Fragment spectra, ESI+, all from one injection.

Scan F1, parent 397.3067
strong (>30%): 72.0812 [C4H10N+] 379.2961 [C22H39N2O3+ (loss of H2O)] 70.0656 [C4H8N+] 361.2863 [C22H37N2O2+ (loss of 2 H2O)] 397.3072 [C22H41N2O4+ precursor] 363.3013 81.0701 [C6H9+]
medium (5-30%): 95.0857 [C7H11+] 381.3124 362.2690 [C22H36NO3+ (loss of H2O + NH3)] 93.0700 [C7H9+] 121.1014 [C9H13+] 105.0701 [C8H9+] 55.0548 [C4H7+] 85.0287 [C4H5O2+] 91.8916 126.0915 [C7H12NO+] 135.1170 [C10H15+] 88.0759 [C4H10NO+] 69.0703 [C5H9+] 380.2983 105.1023 [C4H13N2O+] 344.2592 [C22H34NO2+ (loss of 2 H2O + NH3)] 379.2454 107.0857 [C8H11+] 133.1015 [C10H13+] 79.0546 [C6H7+] 175.0750 [C11H11O2+]
Annotation: The ion is C22H41N2O4+. Confidence 0.98. tR 3.4 min.

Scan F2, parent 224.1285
strong (>30%): 224.1285 [C12H18NO3+ precursor] 93.0701 [C7H9+] 165.0549 [C9H9O3+ (loss of C3H9N)]
medium (5-30%): 121.0650 [C8H9O+] 79.0545 [C6H7+] 58.0657 [C3H8N+] 141.9588 60.0813 [C3H10N+] 113.9640 159.9694
weak (<5%): 91.0543 [C7H7+] 155.9750 177.9568 166.0583 200.9724 119.0495 [C8H7O+] 123.0808 [C8H11O+] 94.0732 81.0702 [C6H9+] 161.9696 162.0079 198.1489 156.9832 163.1120 [C11H15O+ (loss of CH3NO2)] 120.0527 95.0857 [C7H11+] 84.9599 109.1018 [C8H13+]
Annotation: The ion is C12H18NO3+. Confidence 1.00. tR 3.3 min.

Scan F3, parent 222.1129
strong (>30%): 222.1129 [C12H16NO3+ precursor] 119.0494 [C8H7O+] 178.1229 [C11H16NO+ (loss of CO2)] 58.0657 [C3H8N+]
medium (5-30%): 165.0549 [C9H9O3+ (loss of C3H7N)] 93.0700 [C7H9+] 91.0544 [C7H7+] 120.0810 [C8H10N+] 121.0650 [C8H9O+] 135.0444 [C8H7O2+ (loss of C4H9NO)] 163.0392 [C9H7O3+ (loss of C3H9N)] 113.9639 149.0238 [C8H5O3+ (loss of C4H11N)] 79.0545 [C6H7+] 141.9588 120.0528 60.0813 [C3H10N+] 179.1262
weak (<5%): 159.9695 162.0552 [C9H8NO2+ (loss of C3H8O)] 59.0735 155.9747 101.0599 [C5H9O2+] 166.0867 [C9H12NO2+ (loss of C3H4O)] 161.1328 177.9567 85.0285 [C4H5O2+] 107.0491 [C7H7O+]
Annotation: The ion is C12H16NO3+. Confidence 1.00. tR 2.8 min.

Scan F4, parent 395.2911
strong (>30%): 72.0812 [C4H10N+] 377.2805 [C22H37N2O3+ (loss of H2O)] 395.2911 [C22H39N2O4+ precursor] 361.2851 379.2962
medium (5-30%): 255.1748 378.2841 89.1075 [C4H13N2+] 93.0700 [C7H9+] 149.1328 [C11H17+] 70.0655 [C4H8N+] 359.2701 [C22H35N2O2+ (loss of 2 H2O)] 342.2431 [C22H32NO2+ (loss of 2 H2O + NH3)] 107.0858 [C8H11+] 360.2538 [C22H34NO3+ (loss of H2O + NH3)] 121.1014 [C9H13+] 253.1591 81.0702 [C6H9+] 95.0857 [C7H11+] 317.1133 326.2478 79.0546 [C6H7+] 243.1751 227.1802 147.0807 [C10H11O+] 67.0547 [C5H7+] 344.2594 147.0444 [C9H7O2+]
Annotation: C22H39N2O4+; most likely C22H38N2O4 as [M+H]+. No structure assigned. Confidence 0.89. tR 2.9 min.

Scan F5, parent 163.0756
strong (>30%): 105.0337 [C7H5O+ (loss of C3H6O)]
medium (5-30%): 163.0756 [C10H11O2+ precursor] 116.0708 106.0370 57.0705
weak (<5%): 73.0288 [C3H5O2+ (loss of C7H6)] 117.0742 89.0598 91.0544 72.0447 105.0701 100.0244 107.0492 140.9730 70.0657 84.9736
Annotation: The ion is C10H11O2+. Possibly formed in the source. Confidence 1.00. tR 4.0 min.

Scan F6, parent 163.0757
strong (>30%): 105.0337 [C7H5O+ (loss of C3H6O)]
medium (5-30%): 163.0757 [C10H11O2+ precursor] 57.0705 89.0599 136.0760 116.0708 55.0549 [C4H7+] 106.0371 107.0705
weak (<5%): 101.0961 121.1016 145.1014 105.0702 73.0288 84.9600 117.0742 123.0805 93.0701
Annotation: The ion is C10H11O2+. Confidence 1.00. tR 2.8 min.
Structure candidates for C10H10O2 [M+H]+, most likely first: Benzoylacetone, CC(=O)CC(=O)c1ccccc1 (0.48) | Allyl benzoate, C=CCOC(=O)c1ccccc1 (0.10) | none of these (0.42)

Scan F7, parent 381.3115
strong (>30%): 72.0812 [C4H10N+] 363.3011 [C22H39N2O2+ (loss of H2O)] 365.3169 381.3118 [C22H41N2O3+ precursor] 346.2746 [C22H36NO2+ (loss of H2O + NH3)] 126.0916 [C7H12NO+]
medium (5-30%): 364.3048 348.2904 95.0857 [C7H11+] 366.3012 70.0655 [C4H8N+] 110.0967 [C7H12N+] 81.0702 [C6H9+] 143.1182 [C7H15N2O+] 67.0547 [C5H7+] 93.0701 [C7H9+] 347.2782 318.2796 [C21H36NO+ (loss of CH5NO2)] 73.0652 [C4H9O+] 79.0546 [C6H7+] 133.1014 [C10H13+] 55.0548 [C4H7+] 98.0603 [C5H8NO+] 109.1014 [C8H13+] 317.2955 [C21H37N2+ (loss of CH2O2 + H2O)] 121.1013 [C9H13+] 91.0544 [C7H7+] 136.1124 [C9H14N+]
Annotation: C22H41N2O3+; most likely C22H40N2O3 as [M+H]+. No structure assigned. Confidence 0.85. tR 4.1 min.
Structure candidates for C22H40N2O3 [M+H]+, most likely first: CCCCCC(O)C=CC1CCC(=O)C1CCCCC(=O)NCCCCN (in silico) (0.10) | none of these (0.90)

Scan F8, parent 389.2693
strong (>30%): 149.0236 [C8H5O3+] 353.2483 [C24H33O2+ (loss of 2 H2O)]
medium (5-30%): 243.1385 [C16H19O2+] 307.2421 [C23H31+ (loss of CH6O4)] 335.2376 [C24H31O+ (loss of 3 H2O)] 107.0857 [C8H11+] 71.0859 [C5H11+] 81.0702 [C6H9+] 57.0705 [C4H9+] 167.0342 [C8H7O4+] 95.0856 [C7H11+] 109.1014 [C8H13+] 271.1695 [C18H23O2+] 355.2636 121.1014 [C9H13+] 354.2510 147.1172 [C11H15+] 373.2732 135.1168 [C10H15+] 133.1015 [C10H13+] 213.1643 [C16H21+] 253.1592 159.1168 [C12H15+] 199.1482 [C15H19+] 93.0700 [C7H9+] 105.0702 [C8H9+] 225.1644 [C17H21+] 171.1172 [C13H15+]
Annotation: The ion is C24H37O4+. Class: Steroids and steroid derivatives. Confidence 1.00. tR 3.9 min.

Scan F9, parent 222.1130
strong (>30%): 222.1128 [C12H16NO3+ precursor] 58.0657 [C3H8N+] 119.0493 [C8H7O+] 178.1228 [C11H16NO+ (loss of CO2)] 93.0700 [C7H9+] 165.0549 [C9H9O3+ (loss of C3H7N)]
medium (5-30%): 91.0544 [C7H7+] 135.0441 [C8H7O2+ (loss of C4H9NO)] 163.0392 [C9H7O3+ (loss of C3H9N)] 121.0650 [C8H9O+] 141.9588 79.0545 [C6H7+] 107.0856 [C8H11+] 113.9639 205.1591 60.0813 [C3H10N+] 121.1014 [C9H13+] 163.1484 155.9749 101.0599 [C5H9O2+]
weak (<5%): 200.9727 59.0735 135.0805 [C9H11O+ (loss of C3H5NO2)] 179.1260 123.0806 [C8H11O+ (loss of C4H5NO2)] 95.0856 [C7H11+] 81.0701 [C6H9+] 135.1168 [C10H15+ (loss of C2HNO3)]
Annotation: The ion is C12H16NO3+. Confidence 1.00. tR 3.4 min.

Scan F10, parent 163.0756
strong (>30%): 105.0336 [C7H5O+ (loss of C3H6O)]
medium (5-30%): 163.0755 [C10H11O2+ precursor] 116.0708 106.0369 107.0492 [C7H7O+ (loss of C3H4O)]
weak (<5%): 135.0804 [C9H11O+ (loss of CO)] 89.0599 91.8919 57.0704 73.0288 91.0544 88.0757 95.0492 125.1264
Annotation: The ion is C10H11O2+. Possibly formed in the source. Confidence 1.00. tR 3.9 min.

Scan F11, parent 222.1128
strong (>30%): 222.1129 [C12H16NO3+ precursor] 58.0657 [C3H8N+] 119.0493 [C8H7O+] 178.1228 [C11H16NO+ (loss of CO2)]
medium (5-30%): 141.9588 113.9639 165.0549 [C9H9O3+ (loss of C3H7N)] 93.0701 [C7H9+] 159.9694 91.0544 [C7H7+] 121.0650 [C8H9O+] 135.0442 [C8H7O2+ (loss of C4H9NO)] 163.0393 [C9H7O3+ (loss of C3H9N)] 200.9722 79.0545 [C6H7+] 60.0813 [C3H10N+] 155.9752
weak (<5%): 120.0528 59.0735 179.1262 139.9632 177.9566 137.9643 162.0553 [C9H8NO2+ (loss of C3H8O)] 91.8918 156.9829 111.9684 121.1013
Annotation: The ion is C12H16NO3+. Confidence 1.00. tR 4.0 min.

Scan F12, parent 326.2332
strong (>30%): 86.0966 [C5H12N+] 132.1021 [C6H14NO2+]
medium (5-30%): 135.1170 [C10H15+] 177.1276 [C12H17O+] 133.1013 [C10H13+] 262.2169 [C17H28NO+ (loss of CH2O2 + H2O)] 149.1328 [C11H17+] 107.0856 [C8H11+] 326.2335 [C18H32NO4+ precursor] 93.0701 [C7H9+] 81.0701 [C6H9+] 95.0856 [C7H11+] 83.0494 [C5H7O+] 151.1119 [C10H15O+] 308.2223 [C18H30NO3+ (loss of H2O)] 79.0545 [C6H7+] 153.1277 [C10H17O+] 159.1171 133.1057
weak (<5%): 121.1014 [C9H13+] 128.1072 [C7H14NO+] 97.0649 [C6H9O+] 173.0599 123.0807 [C8H11O+] 280.2276 [C17H30NO2+ (loss of CH2O2)] 117.0699 119.0858 [C9H11+] 87.0999
Annotation: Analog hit: JA-L-Ile | CCC=CCC1C(=O)CCC1CC(=O)NC(C(=O)O)C(C)CC | [M+H]+ | delta +2.0157 | +H2. (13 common, 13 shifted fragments) That gives C18H31NO4 ([M+H]+). The formula is firmer than the structure. tR 3.5 min.

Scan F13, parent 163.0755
strong (>30%): 105.0337 [C7H5O+ (loss of C3H6O)]
medium (5-30%): 163.0756 [C10H11O2+ precursor] 116.0707
weak (<5%): 106.0369 57.0705 55.0548 107.0857 89.0599 117.0743 73.0287 72.0447 119.0857 124.0871
Annotation: The ion is C10H11O2+. Confidence 1.00. tR 3.6 min.
Structure candidates for C10H10O2 [M+H]+, most likely first: Benzoylacetone, CC(=O)CC(=O)c1ccccc1 (0.48) | Allyl benzoate, C=CCOC(=O)c1ccccc1 (0.10) | none of these (0.42)

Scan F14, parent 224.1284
strong (>30%): 224.1284 [C12H18NO3+ precursor] 165.0549 [C9H9O3+ (loss of C3H9N)] 93.0700 [C7H9+]
medium (5-30%): 121.0649 [C8H9O+] 163.1120 [C11H15O+ (loss of CH3NO2)] 58.0657 [C3H8N+] 79.0545 [C6H7+] 141.9589 113.9638 60.0813 [C3H10N+] 164.1154
weak (<5%): 159.9693 91.0543 [C7H7+] 155.9750 94.0733 166.0586 91.8922 200.9724 177.9564 109.1013 [C8H13+] 107.0857 [C8H11+] 119.0493 [C8H7O+] 123.0804 [C8H11O+] 122.0681 95.0856 [C7H11+] 120.0527 179.1263 81.0701 [C6H9+]
Annotation: The ion is C12H18NO3+. Confidence 1.00. tR 3.6 min.

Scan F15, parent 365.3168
strong (>30%): 365.3168 [C22H41N2O2+ precursor] 72.0812 [C4H10N+] 348.2903 [C22H38NO2+ (loss of NH3)] 70.0656 [C4H8N+]
medium (5-30%): 95.0857 [C7H11+] 81.0702 [C6H9+] 349.2928 67.0547 [C5H7+] 159.1171 [C12H15+] 93.0700 [C7H9+] 133.1014 [C10H13+] 55.0548 [C4H7+] 90.9767 73.0845 119.0856 [C9H11+] 121.1015 [C9H13+] 105.0700 [C8H9+] 107.0857 [C8H11+] 69.0703 [C5H9+] 346.2490 329.2677 109.1012 [C8H13+]
weak (<5%): 123.0806 [C8H11O+] 135.1171 [C10H15+] 89.1074 [C4H13N2+] 97.0649 [C6H9O+] 73.0652 [C4H9O+] 83.0858 [C6H11+]
Annotation: The ion is C22H41N2O2+. Confidence 0.99. tR 3.8 min.

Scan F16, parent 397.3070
strong (>30%): 72.0812 [C4H10N+] 361.2859 [C22H37N2O2+ (loss of 2 H2O)] 379.2966 [C22H39N2O3+ (loss of H2O)] 255.1747 237.1602 [C13H21N2O2+] 163.0394 [C9H7O3+] 89.1074 [C4H13N2+]
medium (5-30%): 149.1328 [C11H17+] 326.2484 [C22H32NO+ (loss of H9NO3)] 70.0655 [C4H8N+] 98.0602 [C5H8NO+] 220.1339 227.1800 81.0702 [C6H9+] 343.2748 [C22H35N2O+ (loss of 3 H2O)] 344.2585 [C22H34NO2+ (loss of 2 H2O + NH3)] 93.0700 [C7H9+] 380.2991 157.1014 [C12H13+] 185.0962 [C13H13O+] 362.2887 256.1777 147.0445 [C9H7O2+] 115.0867 [C5H11N2O+] 272.2013 131.0859 [C10H11+] 67.0547 [C5H7+] 69.0704 [C5H9+]
Annotation: C22H41N2O4+; most likely C22H40N2O4 as [M+H]+. No structure assigned. Confidence 0.94. tR 2.8 min.
Structure candidates for C22H40N2O4 [M+H]+, most likely first: CCCCCC(O)C=CC1C(O)CC(O)C1CC=CCC(=O)NCCCCN (in silico) (0.16) | none of these (0.84)

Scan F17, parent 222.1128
strong (>30%): 222.1128 [C12H16NO3+ precursor] 58.0657 [C3H8N+] 119.0494 [C8H7O+] 178.1229 [C11H16NO+ (loss of CO2)]
medium (5-30%): 165.0549 [C9H9O3+ (loss of C3H7N)] 141.9588 93.0701 [C7H9+] 113.9639 91.0543 [C7H7+] 135.0443 [C8H7O2+ (loss of C4H9NO)] 163.0391 [C9H7O3+ (loss of C3H9N)] 121.0650 [C8H9O+] 159.9696 79.0545 [C6H7+]
weak (<5%): 60.0813 [C3H10N+] 118.0415 177.9568 131.9743 200.9725 179.1263 155.9750 156.9830 59.0734 120.0524 149.0233 [C8H5O3+ (loss of C4H11N)] 107.0855 [C8H11+] 95.0857 [C7H11+] 91.8925
Annotation: The ion is C12H16NO3+. Confidence 1.00. tR 3.8 min.

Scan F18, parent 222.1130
strong (>30%): 222.1128 [C12H16NO3+ precursor] 58.0657 [C3H8N+] 119.0493 [C8H7O+] 178.1228 [C11H16NO+ (loss of CO2)]
medium (5-30%): 165.0549 [C9H9O3+ (loss of C3H7N)] 93.0700 [C7H9+] 91.0544 [C7H7+] 121.0650 [C8H9O+] 135.0444 [C8H7O2+ (loss of C4H9NO)] 163.0390 [C9H7O3+ (loss of C3H9N)] 60.0813 [C3H10N+] 141.9589 113.9639 200.9724 138.0552 [C7H8NO2+ (loss of C5H8O)] 159.9694 79.0546 [C6H7+]
weak (<5%): 179.1262 59.0735 120.0527 155.9748 107.0858 [C8H11+] 149.0235 [C8H5O3+ (loss of C4H11N)] 101.0599 [C5H9O2+] 177.9567 133.1013 [C10H13+ (loss of C2H3NO3)] 81.0701 [C6H9+] 121.1012 [C9H13+]
Annotation: The ion is C12H16NO3+. Confidence 1.00. tR 3.1 min.

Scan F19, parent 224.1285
strong (>30%): 224.1284 [C12H18NO3+ precursor] 165.0549 [C9H9O3+ (loss of C3H9N)] 93.0701 [C7H9+]
medium (5-30%): 121.0650 [C8H9O+] 179.1197 58.0657 [C3H8N+] 72.0812 [C4H10N+] 79.0546 [C6H7+] 60.0813 [C3H10N+] 113.9639 91.0543 [C7H7+] 141.9587
weak (<5%): 119.0494 [C8H7O+] 155.9749 166.0580 200.9727 159.9695 137.9642 120.0528 156.1387 156.9832 131.9745 177.9569 183.1492 94.0734 95.0857 [C7H11+] 161.0963 [C11H13O+ (loss of CH5NO2)] 59.0690
Annotation: The ion is C12H18NO3+. Confidence 1.00. tR 3.1 min.

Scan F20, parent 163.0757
strong (>30%): 105.0337 [C7H5O+ (loss of C3H6O)]
medium (5-30%): 163.0757 [C10H11O2+ precursor] 116.0707 106.0370
weak (<5%): 57.0704 89.0599 117.0742 107.0857 91.8928 55.0548
Annotation: The ion is C10H11O2+. Confidence 1.00. tR 3.1 min.
Structure candidates for C10H10O2 [M+H]+, most likely first: Benzoylacetone, CC(=O)CC(=O)c1ccccc1 (0.48) | Allyl benzoate, C=CCOC(=O)c1ccccc1 (0.10) | none of these (0.42)

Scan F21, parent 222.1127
strong (>30%): 222.1128 [C12H16NO3+ precursor] 58.0657 [C3H8N+] 119.0493 [C8H7O+] 178.1228 [C11H16NO+ (loss of CO2)] 165.0548 [C9H9O3+ (loss of C3H7N)]
medium (5-30%): 93.0700 [C7H9+] 91.0544 [C7H7+] 121.0649 [C8H9O+] 87.0442 [C4H7O2+] 141.9590 135.0441 [C8H7O2+ (loss of C4H9NO)] 163.0390 [C9H7O3+ (loss of C3H9N)] 113.9639 159.9694 60.0813 [C3H10N+] 179.1262 79.0545 [C6H7+] 149.0600 [C9H9O2+ (loss of C3H7NO)] 59.0735
weak (<5%): 163.1120 [C11H15O+ (loss of CHNO2)] 155.9748 120.0525 92.0577 200.9726 177.9561 137.9645 149.0235 [C8H5O3+ (loss of C4H11N)] 118.0416
Annotation: The ion is C12H16NO3+. Confidence 1.00. tR 3.6 min.

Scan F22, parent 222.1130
strong (>30%): 222.1128 [C12H16NO3+ precursor] 58.0657 [C3H8N+] 119.0494 [C8H7O+] 178.1229 [C11H16NO+ (loss of CO2)] 162.0553 [C9H8NO2+ (loss of C3H8O)]
medium (5-30%): 93.0701 [C7H9+] 165.0549 [C9H9O3+ (loss of C3H7N)] 121.0649 [C8H9O+] 91.0543 [C7H7+] 135.0444 [C8H7O2+ (loss of C4H9NO)] 163.0392 [C9H7O3+ (loss of C3H9N)] 141.9589 79.0545 [C6H7+] 59.0735 120.0527 149.0236 [C8H5O3+ (loss of C4H11N)]
weak (<5%): 113.9638 200.9721 155.9749 101.0599 [C5H9O2+] 91.8920 60.0813 [C3H10N+] 163.0583 81.0701 [C6H9+] 119.0859 [C9H11+] 118.0414 95.0854 [C7H11+] 190.0505
Annotation: The ion is C12H16NO3+. Confidence 1.00. tR 2.7 min.

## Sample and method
Sample origin: Mus musculus
Mass spectrometer: Q Exactive
Method: C18 positive mode DDA Q Exactive
Material: feces
Dataset: Maternal Infant Mouse Antibiotics
